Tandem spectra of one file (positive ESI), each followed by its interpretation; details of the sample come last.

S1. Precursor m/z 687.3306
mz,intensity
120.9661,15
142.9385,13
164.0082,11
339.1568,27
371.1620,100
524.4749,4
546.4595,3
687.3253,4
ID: Unknown. tR 480 s.

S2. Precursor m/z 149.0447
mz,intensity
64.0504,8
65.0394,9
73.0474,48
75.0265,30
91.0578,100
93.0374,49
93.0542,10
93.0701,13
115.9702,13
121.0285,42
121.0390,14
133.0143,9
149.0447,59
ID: No annotation. tR 589 s.

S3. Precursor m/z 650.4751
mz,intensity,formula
55.0547,7,C4H7+
57.0705,52,C4H9+
67.0548,15,C5H7+
69.0704,27,C5H9+
71.0861,45,C5H11+
81.0704,38,C6H9+
83.0861,20,C6H11+
85.1017,25,C6H13+
95.0858,49,C7H11+
97.1014,21,C7H13+
109.1015,22,C8H13+
111.1172,18,C8H15+
123.1169,15,C9H15+
137.1321,11,C10H17+
211.2055,7,C14H27O+
225.2202,6,
254.2470,10,
509.4558,100,
ID: [M+H]+ of PE 29:0, C34H68NO8P (rule-based lipid annotation). tR 484 s.

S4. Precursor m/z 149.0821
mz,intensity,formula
67.0296,48,C3H3N2+ (loss of C4H6N2)
81.0450,14,C4H5N2+ (loss of C3H4N2)
86.0493,5,
107.0604,11,C6H7N2+ (loss of CH2N2)
108.0556,16,C5H6N3+ (loss of C2H3N)
108.0681,16,C6H8N2+•
121.0280,7,
122.0711,41,C6H8N3+ (loss of HCN)
132.0555,8,C7H6N3+ (loss of NH3)
140.0817,11,
149.0820,100,C7H9N4+ (precursor)
ID: Composition C7H9N4+; not identified further. Confidence 1.00. tR 474 s.

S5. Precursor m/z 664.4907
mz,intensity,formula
55.0549,6,C4H7+
57.0705,48,C4H9+
67.0548,15,C5H7+
69.0704,21,C5H9+
71.0861,28,C5H11+
74.0969,82,C4H12N+
81.0703,32,C6H9+
83.0861,21,C6H11+
85.1018,15,C6H13+
95.0858,36,C7H11+
97.1014,15,C7H13+
109.1014,17,C8H13+
111.1171,10,C8H15+
123.1168,18,C9H15+
137.1322,8,C10H17+
218.0950,24,C9H17NO3P+
268.2628,7,
523.4711,100,
ID: [M+H]+ of PE 30:0, C35H70NO8P (rule-based lipid annotation). tR 430 s.

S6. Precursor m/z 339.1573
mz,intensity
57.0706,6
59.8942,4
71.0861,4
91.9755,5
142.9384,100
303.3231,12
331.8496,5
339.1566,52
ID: Unknown. tR 472 s.

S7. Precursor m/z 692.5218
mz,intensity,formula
55.0549,9,C4H7+
57.0705,47,C4H9+
67.0548,18,C5H7+
69.0704,25,C5H9+
71.0861,37,C5H11+
81.0703,39,C6H9+
83.0860,27,C6H11+
85.1016,21,C6H13+
95.0859,48,C7H11+
97.1015,21,C7H13+
109.1013,25,C8H13+
111.1172,10,C8H15+
123.1169,15,C9H15+
125.1325,4,
137.1326,8,C10H17+
151.1477,3,
268.2635,9,C17H34NO+
551.5024,100,
ID: PE 32:0, C37H74NO8P, [M+H]+; phosphatidylethanolamine by its class-specific fragments. Sum composition; the individual chains are not resolved. tR 483 s.

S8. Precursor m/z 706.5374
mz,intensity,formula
55.0549,10,C4H7+
57.0705,56,C4H9+
67.0547,18,C5H7+
69.0704,22,C5H9+
71.0861,41,C5H11+
81.0703,37,C6H9+
83.0859,29,C6H11+
85.1016,27,C6H13+
95.0858,55,C7H11+
97.1015,24,C7H13+
109.1014,26,C8H13+
111.1170,10,C8H15+
123.1166,13,C9H15+
137.1325,8,C10H17+
296.2946,6,C19H38NO+
439.2040,6,
495.2645,9,
565.5179,100,
ID: Level 3: PE 33:0 | C38H76NO8P | [M+H]+. Sum composition; the individual chains are not resolved. tR 479 s.

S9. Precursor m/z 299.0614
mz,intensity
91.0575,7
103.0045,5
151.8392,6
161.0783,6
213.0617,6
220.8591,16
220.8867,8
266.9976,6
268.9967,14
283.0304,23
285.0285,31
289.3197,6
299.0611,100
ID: Unknown. tR 529 s.

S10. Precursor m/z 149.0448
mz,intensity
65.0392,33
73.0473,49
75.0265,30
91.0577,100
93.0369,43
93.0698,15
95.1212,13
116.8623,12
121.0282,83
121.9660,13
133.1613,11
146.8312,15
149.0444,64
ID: No confident match or formula. tR 499 s.

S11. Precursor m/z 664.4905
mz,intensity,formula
57.0705,66,C4H9+
67.0548,16,C5H7+
69.0704,28,C5H9+
71.0861,41,C5H11+
81.0704,40,C6H9+
83.0860,25,C6H11+
85.1017,24,C6H13+
95.0859,48,C7H11+
97.1014,19,C7H13+
109.1014,27,C8H13+
123.1169,16,C9H15+
384.1437,13,
439.2028,16,
440.2060,22,
495.2647,14,
496.2690,38,
523.4714,100,
552.3309,16,
ID: Fragments are those of a phosphatidylethanolamine. Mass fits PE 30:0, C35H70NO8P, as [M+H]+. tR 481 s.

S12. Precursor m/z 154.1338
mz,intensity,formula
57.0453,64,C2H5N2+ (loss of C6H11N)
57.0705,22,C4H9+ (loss of C4H7N3)
72.0451,4,
81.0450,8,C4H5N2+ (loss of C4H11N)
95.0604,3,
98.0716,100,C4H8N3+ (loss of C4H8)
98.0965,4,C6H12N+ (loss of C2H4N2)
112.0876,5,C5H10N3+ (loss of C3H6)
113.9637,4,
131.9740,3,
136.0864,3,
154.1336,9,C8H16N3+ (precursor)
ID: C8H16N3+; most likely C8H15N3 as [M+H]+. No structure assigned. Confidence 0.95. tR 444 s.

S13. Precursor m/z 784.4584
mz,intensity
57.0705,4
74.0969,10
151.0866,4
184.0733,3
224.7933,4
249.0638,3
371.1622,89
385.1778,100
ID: Unassigned. tR 485 s.

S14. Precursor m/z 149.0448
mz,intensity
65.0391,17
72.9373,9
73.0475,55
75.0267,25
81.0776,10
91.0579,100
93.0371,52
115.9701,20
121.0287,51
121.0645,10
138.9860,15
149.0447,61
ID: Unknown. tR 541 s.

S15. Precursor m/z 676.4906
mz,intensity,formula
55.0549,18,C4H7+
57.0705,40,C4H9+
67.0549,28,C5H7+
69.0704,40,C5H9+
71.0861,28,C5H11+
81.0704,45,C6H9+
83.0859,28,C6H11+
85.1017,15,C6H13+
93.0703,11,C7H9+
95.0858,52,C7H11+
97.1015,22,C7H13+
109.1013,29,C8H13+
111.1169,15,C8H15+
121.1012,18,C9H13+
123.1167,11,C9H15+
135.1167,14,C10H15+
303.3272,10,
535.4709,100,
ID: PE 31:1, C36H70NO8P, [M+H]+; phosphatidylethanolamine by its class-specific fragments. tR 420 s.

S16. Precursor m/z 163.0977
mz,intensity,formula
54.0345,100,C3H4N+
72.9377,6,
81.0452,63,C4H5N2+ (loss of C4H6N2)
82.0529,10,
90.9480,3,
95.0607,8,C5H7N2+ (loss of C3H4N2)
98.0715,4,C4H8N3+ (loss of C4H3N)
110.0714,3,
113.9638,16,
122.0713,51,C6H8N3+ (loss of C2H3N)
123.0793,9,
131.9744,12,
136.0870,10,C7H10N3+ (loss of HCN)
140.0818,13,
148.0869,3,
163.0976,43,C8H11N4+ (precursor)
ID: Composition C8H11N4+; not identified further. Confidence 1.00. tR 472 s.

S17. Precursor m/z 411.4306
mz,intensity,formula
57.0705,37,C4H9+
71.0861,25,C5H11+
85.1016,11,C6H13+
200.2371,100,C13H30N+
226.2163,7,C14H28NO+
411.4306,44,C26H55N2O+ (precursor)
ID: C26H55N2O+; most likely C26H54N2O as [M+H]+. No structure assigned. Confidence 0.90. tR 419 s.

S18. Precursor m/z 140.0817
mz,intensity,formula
57.0454,8,C2H5N2+ (loss of C4H5NO)
58.0294,31,C2H4NO+ (loss of C4H6N2)
80.9451,6,
98.0716,100,C4H8N3+ (loss of C2H2O)
99.0555,33,C4H7N2O+ (loss of C2H3N)
112.0760,7,
116.9656,16,
122.0714,44,C6H8N3+ (loss of H2O)
123.0546,5,C6H7N2O+ (loss of NH3)
140.0819,53,C6H10N3O+ (precursor)
ID: Composition C6H10N3O+; not identified further. Class: Organonitrogen compounds. Confidence 1.00. tR 597 s.

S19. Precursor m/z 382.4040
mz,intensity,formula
50.9063,1,
57.0705,12,C4H9+
69.0699,1,C5H9+
71.0862,6,C5H11+
85.1013,3,C6H13+
214.2162,14,C13H28NO+
220.2732,2,
303.3141,1,
382.4037,100,C25H52NO+ (precursor)
ID: C25H52NO+; most likely C25H51NO as [M+H]+. No structure assigned. Confidence 0.91. tR 437 s.
Structure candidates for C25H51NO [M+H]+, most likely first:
  N,N-didodecylformamide, CCCCCCCCCCCCN(C=O)CCCCCCCCCCCC (0.21)
  something else (0.79)

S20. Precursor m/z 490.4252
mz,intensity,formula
57.0705,4,
69.0707,9,C5H9+
111.0808,11,C7H11O+
124.1122,4,
135.1172,8,C10H15+
139.1119,4,C9H15O+
140.0762,4,
154.0865,6,C8H12NO2+
164.1066,10,C10H14NO+
166.1581,4,
180.1379,5,C11H18NO+
181.1219,100,C11H17O2+
194.1543,7,C12H20NO+
222.1487,85,C13H20NO2+
222.1714,3,
303.3280,7,
ID: Composition C31H56NO3+; not identified further. Confidence 0.91. tR 462 s.

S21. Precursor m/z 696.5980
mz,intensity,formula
57.0342,38,C3H5O+
57.0705,74,C4H9+
71.0861,100,C5H11+
73.0651,5,C4H9O+
74.0970,44,
75.0444,13,C3H7O2+
81.0701,7,C6H9+
87.0442,10,C4H7O2+
89.0601,96,
95.0860,6,C7H11+
101.0599,7,C5H9O2+
113.1325,9,C8H17+
131.0700,6,C6H11O3+
133.0856,25,
177.1120,20,
195.1230,8,C8H19O5+
218.9360,17,
269.1581,5,
ID: Composition C38H82NO9+; not identified further. Confidence 0.91. tR 416 s.

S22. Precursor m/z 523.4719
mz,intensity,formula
55.0549,14,C4H7+
57.0705,100,C4H9+
67.0548,30,C5H7+
69.0705,45,C5H9+
71.0861,74,C5H11+
81.0704,74,C6H9+
83.0860,42,C6H11+
85.1017,43,C6H13+
95.0859,78,C7H11+
97.1015,30,C7H13+
109.1014,43,C8H13+
111.1169,19,C8H15+
123.1169,22,C9H15+
125.1325,5,C9H17+
137.1326,11,C10H17+
443.3329,9,
505.4781,6,
523.4758,55,C33H63O4+ (precursor)
ID: C33H63O4+; most likely C33H64O5 as [M+H-H2O]+. No structure assigned. Confidence 0.94. tR 481 s.

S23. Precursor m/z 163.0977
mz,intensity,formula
54.0345,100,C3H4N+
81.0452,67,C4H5N2+ (loss of C4H6N2)
82.0530,9,
95.0605,6,C5H7N2+ (loss of C3H4N2)
98.0714,4,C4H8N3+ (loss of C4H3N)
113.9637,7,
122.0713,50,C6H8N3+ (loss of C2H3N)
123.0789,8,
131.9740,5,
136.0867,11,C7H10N3+ (loss of HCN)
140.0815,15,
163.0976,38,C8H11N4+ (precursor)
ID: Composition C8H11N4+; not identified further. Confidence 1.00. tR 449 s.

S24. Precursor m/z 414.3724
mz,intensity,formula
71.0860,3,C5H11+
84.0452,2,C4H6NO+
91.0546,25,C7H7+
105.0700,8,C8H9+
119.0856,6,C9H11+
129.0701,25,C10H9+
146.0960,17,C10H12N+
147.0803,9,C10H11O+
182.9484,3,
224.8064,4,
248.9457,3,
268.2991,4,
280.2993,3,
396.3623,5,C28H46N+ (loss of H2O)
414.3724,100,C28H48NO+ (precursor)
ID: Composition C28H48NO+; not identified further. Confidence 0.98. tR 433 s.

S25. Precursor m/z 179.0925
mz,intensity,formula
59.0498,7,C3H7O+
68.0501,6,C4H6N+
95.0607,30,C5H7N2+ (loss of C3H4N2O)
110.0716,4,
119.0859,4,
120.0559,5,C6H6N3+ (loss of C2H5NO)
137.0820,100,C6H9N4+ (loss of C2H2O)
161.0960,5,
179.0916,13,C8H11N4O+ (precursor)
ID: Composition C8H11N4O+; not identified further. Confidence 1.00. tR 596 s.

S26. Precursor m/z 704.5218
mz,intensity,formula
55.0549,15,C4H7+
57.0705,29,C4H9+
67.0548,21,C5H7+
69.0704,30,C5H9+
71.0861,20,C5H11+
79.0545,7,C6H7+
81.0704,38,C6H9+
83.0861,28,C6H11+
85.1017,16,C6H13+
93.0698,7,C7H9+
95.0859,44,C7H11+
97.1012,15,C7H13+
109.1013,25,C8H13+
121.1009,14,C9H13+
123.1168,9,C9H15+
135.1163,6,C10H15+
137.1320,10,C10H17+
563.5032,100,C36H67O4+
ID: Lipid: PE 33:1 (C38H74NO8P, [M+H]+). Sum composition; the individual chains are not resolved. tR 484 s.

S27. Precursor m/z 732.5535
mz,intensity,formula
55.0549,19,C4H7+
57.0705,35,C4H9+
67.0547,30,C5H7+
69.0705,36,C5H9+
71.0861,25,C5H11+
81.0704,43,C6H9+
83.0860,39,C6H11+
85.1016,15,C6H13+
93.0704,9,C7H9+
95.0858,54,C7H11+
97.1015,27,C7H13+
107.0855,7,C8H11+
109.1015,28,C8H13+
111.1168,7,C8H15+
121.1011,12,C9H13+
123.1170,12,C9H15+
135.1172,10,C10H15+
591.5345,100,C38H71O4+
ID: phosphatidylethanolamine; PE 35:1; C40H78NO8P; [M+H]+. tR 478 s.

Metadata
Organism or sample type: Streptomyces sp.
Instrument: Q Exactive HF
Title: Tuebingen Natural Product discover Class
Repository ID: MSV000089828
